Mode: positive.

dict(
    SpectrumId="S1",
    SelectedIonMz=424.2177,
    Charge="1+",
    data=[(65.903,6),(85.065,7,"C5H9O+"),(93.071,6,"C7H9+"),(99.044,7,"C5H7O2+"),(105.070,11,"C8H9+"),(107.086,22,"C8H11+"),(121.101,13,"C9H13+"),(135.117,8,"C10H15+"),(145.101,10,"C11H13+"),(163.112,45,"C11H15O+"),(167.107,22,"C10H15O2+"),(169.086,33,"C9H13O3+"),(181.122,28,"C11H17O2+"),(185.117,11,"C10H17O3+"),(187.216,6),(191.107,45,"C12H15O2+"),(208.092,6),(209.117,23,"C12H17O3+"),(227.127,100,"C12H19O4+ (loss of C6H15NO6)"),(238.070,6),(245.138,35,"C12H21O5+ (loss of C6H13NO5)"),(316.831,6)]
)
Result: Ion formula C18H34NO10+; adduct and structure open. Observed at 94 s.

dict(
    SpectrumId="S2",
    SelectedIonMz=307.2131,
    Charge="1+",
    data=[(70.066,5,"C4H8N+"),(72.082,23,"C4H10N+"),(97.076,4,"C5H9N2+"),(98.060,3,"C5H8NO+"),(114.103,3,"C5H12N3+ (loss of C11H15NO2)"),(117.070,4,"C9H9+ (loss of C7H18N4O2)"),(118.066,2,"C8H8N+ (loss of C8H19N3O2)"),(129.102,6,"C6H13N2O+ (loss of C10H14N2O)"),(146.096,3,"C10H12N+ (loss of C6H15N3O2)"),(150.092,5,"C9H12NO+ (loss of C7H15N3O)"),(162.092,8,"C10H12NO+ (loss of C6H15N3O)"),(174.127,3),(215.153,3),(216.138,8,"C14H18NO+ (loss of C2H9N3O)"),(233.164,6,"C14H21N2O+ (loss of C2H6N2O)"),(234.149,20,"C14H20NO2+ (loss of C2H7N3)"),(251.175,7,"C14H23N2O2+ (loss of C2H4N2)"),(255.883,3),(258.161,7,"C15H20N3O+ (loss of CH7NO)"),(290.185,6),(307.213,100,"C16H27N4O2+ (precursor)")]
)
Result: Best formula C16H26N4O2 as [M+H]+; not identified further. Observed at 79 s.

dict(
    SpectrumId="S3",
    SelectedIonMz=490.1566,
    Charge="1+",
    data=[(54.956,4),(68.030,4),(70.066,8),(97.076,4),(123.044,7,"C7H7O2+"),(145.028,27,"C9H5O2+"),(165.055,5,"C9H9O3+"),(176.133,4),(177.055,100,"C10H9O3+"),(183.101,4,"C10H15O3+"),(189.243,4),(222.112,28,"C12H16NO3+"),(275.971,17),(327.076,5),(425.514,5),(426.027,5)]
)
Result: Ion formula C20H28NO13+; adduct and structure open. Observed at 58 s.

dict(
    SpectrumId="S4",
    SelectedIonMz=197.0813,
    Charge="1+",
    data=[(73.029,26,"C3H5O2+ (loss of C7H8O2)"),(91.963,5),(100.113,12),(125.060,23,"C7H9O2+ (loss of C3H4O2)"),(126.128,6),(137.060,7,"C8H9O2+ (loss of C2H4O2)"),(145.029,5,"C9H5O2+ (loss of CH8O2)"),(151.039,100,"C8H7O3+ (loss of C2H6O)"),(151.076,4),(177.055,6),(179.070,32,"C10H11O3+ (loss of H2O)"),(180.029,9),(197.082,15,"C10H13O4+ (precursor)")]
)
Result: Ion formula C10H13O4+; adduct and structure open. Likely class: Organooxygen compounds. Observed at 55 s.

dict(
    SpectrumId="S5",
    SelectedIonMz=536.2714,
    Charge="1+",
    data=[(57.034,5,"C3H5O+"),(69.034,5,"C4H5O+"),(73.029,21,"C3H5O2+"),(85.029,21,"C4H5O2+"),(97.029,18,"C5H5O2+"),(115.039,8,"C5H7O3+"),(121.102,4),(123.081,100,"C8H11O+"),(127.039,7,"C6H7O3+"),(133.050,4,"C5H9O4+"),(135.117,3),(145.050,10,"C6H9O4+"),(151.112,4),(163.040,4),(163.060,3),(177.055,4),(181.123,12,"C11H17O2+"),(207.139,6,"C13H19O2+"),(225.149,48,"C13H21O3+"),(259.082,3),(357.192,6,"C18H29O7+ (loss of C6H13NO5)"),(536.271,4,"C24H42NO12+ (precursor)")]
)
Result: Likely formula C24H38O12 ([M+NH4]+, ion C24H42NO12+). Observed at 91 s.

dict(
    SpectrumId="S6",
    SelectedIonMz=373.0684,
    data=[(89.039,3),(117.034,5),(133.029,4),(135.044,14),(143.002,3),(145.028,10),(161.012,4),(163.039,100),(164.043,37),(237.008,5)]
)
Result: No confident match or formula. Observed at 54 s.

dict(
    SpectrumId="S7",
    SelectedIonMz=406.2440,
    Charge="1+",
    data=[(69.034,16,"C4H5O+"),(69.071,9,"C5H9+"),(81.071,5,"C6H9+"),(83.086,5,"C6H11+"),(85.029,3),(93.070,4),(95.050,4,"C6H7O+"),(95.086,9,"C7H11+"),(105.070,7,"C8H9+"),(107.086,11,"C8H11+"),(109.102,13,"C8H13+"),(119.086,35,"C9H11+"),(121.029,8,"C7H5O2+"),(121.101,9,"C9H13+"),(125.096,4,"C8H13O+"),(131.086,7,"C10H11+"),(133.101,39,"C10H13+"),(135.080,4,"C9H11O+"),(135.117,8,"C10H15+"),(137.096,4),(143.087,3),(145.101,5,"C11H13+"),(147.117,10,"C11H15+"),(149.132,4,"C11H17+"),(153.091,4),(158.109,5),(160.125,3),(167.070,4),(173.133,14,"C13H17+"),(175.148,100,"C13H19+"),(191.143,39,"C13H19O+"),(193.159,10,"C13H21O+"),(209.154,18,"C13H21O2+ (loss of C6H15NO6)"),(353.198,3)]
)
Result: Likely formula C19H32O8 ([M+NH4]+, ion C19H36NO8+). Observed at 67 s.

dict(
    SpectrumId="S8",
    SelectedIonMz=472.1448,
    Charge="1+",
    data=[(117.034,4),(145.028,32,"C9H5O2+"),(177.055,100,"C10H9O3+"),(292.190,12)]
)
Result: Ion formula C20H26NO12+; adduct and structure open. Observed at 43 s.

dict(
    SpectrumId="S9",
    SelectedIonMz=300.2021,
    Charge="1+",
    data=[(89.060,100,"C4H9O2+ (piece *CCOCCO)"),(133.086,39,"C6H13O3+ (piece *CCOCCOCCO)"),(177.112,8),(283.176,58,"C12H27O7+ (loss of NH3)")]
)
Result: [M+NH4]+ of C12H26O7: Hexaethylene glycol, OCCOCCOCCOCCOCCOCCO. Observed at 53 s.
Chance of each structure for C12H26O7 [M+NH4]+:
0.94 Hexaethylene glycol, OCCOCCOCCOCCOCCOCCO
0.06 not listed

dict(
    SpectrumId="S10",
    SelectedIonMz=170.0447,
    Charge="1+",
    data=[(56.050,6,"C3H6N+ (loss of C4H2O4)"),(84.045,3),(114.055,54,"C5H8NO2+ (loss of C2O2)"),(142.050,100,"C6H8NO3+ (loss of CO)"),(170.045,7,"C7H8NO4+ (precursor)")]
)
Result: Ion formula C7H8NO4+; adduct and structure open. Observed at 22 s.

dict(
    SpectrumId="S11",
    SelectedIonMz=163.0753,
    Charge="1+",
    data=[(79.055,6,"C6H7+ (loss of C4H4O2)"),(89.039,30,"C7H5+ (loss of C3H6O2)"),(107.050,10,"C7H7O+ (loss of C3H4O)"),(117.034,45,"C8H5O+ (loss of C2H6O)"),(131.049,4),(135.044,100,"C8H7O2+ (loss of C2H4)"),(145.029,57)]
)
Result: Ion formula C10H11O2+; adduct and structure open. Observed at 55 s.

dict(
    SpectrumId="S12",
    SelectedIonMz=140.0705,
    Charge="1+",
    data=[(53.039,2),(55.019,10,"C3H3O+ (loss of C4H7NO)"),(67.055,13,"C5H7+ (loss of C2H3NO2)"),(68.050,10,"C4H6N+ (loss of C3H4O2)"),(69.071,3),(70.066,3,"C4H8N+ (loss of C3H2O2)"),(74.097,4),(79.055,4,"C6H7+ (loss of CH3NO2)"),(80.050,5,"C5H6N+ (loss of C2H4O2)"),(81.034,3),(84.045,5,"C4H6NO+ (loss of C3H4O)"),(84.081,3),(94.066,69,"C6H8N+ (loss of CH2O2)"),(95.050,36,"C6H7O+ (loss of CH3NO)"),(96.045,9,"C5H6NO+ (loss of C2H4O)"),(96.072,3),(98.060,31,"C5H8NO+ (loss of C2H2O)"),(105.034,3,"C7H5O+ (loss of H2O + NH3)"),(105.045,2),(110.060,10,"C6H8NO+ (loss of CH2O)"),(111.068,3),(112.039,3,"C5H6NO2+ (loss of C2H4)"),(112.076,28,"C6H10NO+ (loss of CO)"),(122.060,46,"C7H8NO+ (loss of H2O)"),(123.044,27,"C7H7O2+ (loss of NH3)"),(140.071,100,"C7H10NO2+ (precursor)")]
)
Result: Ion formula C7H10NO2+; adduct and structure open. Observed at 14 s.

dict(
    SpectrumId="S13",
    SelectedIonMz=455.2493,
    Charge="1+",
    data=[(57.034,7,"C3H5O+"),(57.071,15,"C4H9+"),(64.905,5),(69.034,5,"C4H5O+"),(69.071,100,"C5H9+"),(73.029,10,"C3H5O2+"),(83.086,36,"C6H11+"),(85.029,24,"C4H5O2+"),(97.029,12,"C5H5O2+"),(115.039,6,"C5H7O3+"),(125.133,11,"C9H17+"),(133.050,7,"C5H9O4+"),(143.143,78,"C9H19O+"),(145.050,8,"C6H9O4+"),(161.154,22,"C9H21O2+"),(163.039,7,"C9H7O3+")]
)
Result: Ion formula C20H39O11+; adduct and structure open. Observed at 102 s.

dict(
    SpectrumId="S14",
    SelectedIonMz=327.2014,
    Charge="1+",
    data=[(56.903,3),(87.045,4),(89.060,100,"C4H9O2+ (piece *CCOCCO)"),(91.964,5),(98.985,4),(133.086,51,"C6H13O3+ (piece *CCOCCOCCO)"),(147.044,4),(151.820,3),(157.054,3),(158.970,4),(163.039,5),(166.989,3),(177.112,9,"C8H17O4+ (piece *CCOCCOCCOCCO)"),(248.877,4),(295.990,4),(327.202,32,"C14H31O8+ (precursor)")]
)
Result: [M+H]+ of C14H30O8: heptaethylene glycol, OCCOCCOCCOCCOCCOCCOCCO. Likely class: Organooxygen compounds. Observed at 61 s.
Chance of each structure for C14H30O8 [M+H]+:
0.95 heptaethylene glycol, OCCOCCOCCOCCOCCOCCOCCO
0.05 not listed

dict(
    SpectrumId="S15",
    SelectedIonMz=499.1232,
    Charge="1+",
    data=[(135.044,9,"C8H7O2+"),(145.028,10,"C9H5O2+"),(163.039,100,"C9H7O3+"),(319.081,12,"C16H15O7+ (loss of C9H8O4)"),(499.122,11,"C25H23O11+ (precursor)")]
)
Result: [M+H-H2O]+, C25H24O12, O=C(C=Cc1ccc(O)c(O)c1)OC1CC(O)(C(=O)O)CC(OC(=O)C=Cc2ccc(O)c(O)c2)C1O, Isochlorogenic acid A [level 2] Alternative with the same formula: Cynarin (O=C(C=Cc1ccc(O)c(O)c1)OC1CC(OC(=O)C=Cc2ccc(O)c(O)c2)(C(=O)O)CC(O)C1O). Observed at 92 s.

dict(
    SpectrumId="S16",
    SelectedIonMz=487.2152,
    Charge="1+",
    data=[(72.904,1),(87.104,2),(90.989,2),(157.146,2),(160.938,2),(163.039,3,"C9H7O3+"),(177.054,3,"C10H9O3+"),(187.058,2),(201.038,3,"C6H10NaO6+"),(237.235,2),(237.262,2),(333.079,47,"C11H18NaO10+ (loss of C10H18O)"),(335.094,16,"C11H20NaO10+ (loss of C10H16O)"),(369.029,2),(398.099,3),(438.170,2),(487.214,100,"C21H36NaO11+ (precursor)")]
)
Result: Likely formula C21H36O11 ([M+Na]+, ion C21H36NaO11+). Observed at 87 s.
Chance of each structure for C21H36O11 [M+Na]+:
0.08 C=CC(C)(CCC=C(C)CO)OC1OC(COC2OCC(O)C(O)C2O)C(O)C(O)C1O
0.05 C=CC(C)(CCC=C(C)CO)OC1OC(COC2OCC(O)(CO)C2O)C(O)C(O)C1O
0.87 not listed

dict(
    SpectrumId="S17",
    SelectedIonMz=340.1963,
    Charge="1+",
    data=[(55.055,11,"C4H7+"),(67.055,4,"C5H7+"),(69.034,5,"C4H5O+"),(83.086,15,"C6H11+"),(90.901,4),(97.102,38,"C7H13+"),(110.927,4),(120.081,9),(125.096,80,"C8H13O+"),(131.928,4),(143.107,100,"C8H15O2+ (loss of C6H15NO6)"),(161.118,22,"C8H17O3+ (loss of C6H13NO5)"),(195.144,5)]
)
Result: Likely formula C14H26O8 ([M+NH4]+, ion C14H30NO8+). Likely class: Fatty Acyls. Observed at 77 s.

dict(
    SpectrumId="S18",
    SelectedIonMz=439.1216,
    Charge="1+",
    data=[(56.966,3),(137.060,8,"C8H9O2+"),(138.063,7),(143.002,2),(145.028,2),(147.044,3),(161.012,3),(163.039,7,"C9H7O3+"),(203.022,2),(221.035,2),(229.068,3,"C8H14NaO6+"),(231.017,2),(237.007,11),(249.027,2),(255.017,11),(273.028,12),(317.085,68,"C11H18NaO9+ (loss of C7H6O2)"),(393.048,3),(411.060,8),(429.070,6),(439.121,100,"C18H24NaO11+ (precursor)")]
)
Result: Likely formula C18H24O11 ([M+Na]+, ion C18H24NaO11+). Observed at 65 s.
Chance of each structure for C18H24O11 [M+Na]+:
0.07 O=C(OC1OC(COC2OCC(O)C(O)C2O)C(O)C(O)C1O)c1ccccc1
0.05 Paeonicluside, O=Cc1ccccc1OC1OC(COC2OCC(O)C(O)C2O)C(O)C(O)C1O
0.88 not listed

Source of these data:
Source: Solanum tuberosum
Acquired on: Orbitrap
Sample: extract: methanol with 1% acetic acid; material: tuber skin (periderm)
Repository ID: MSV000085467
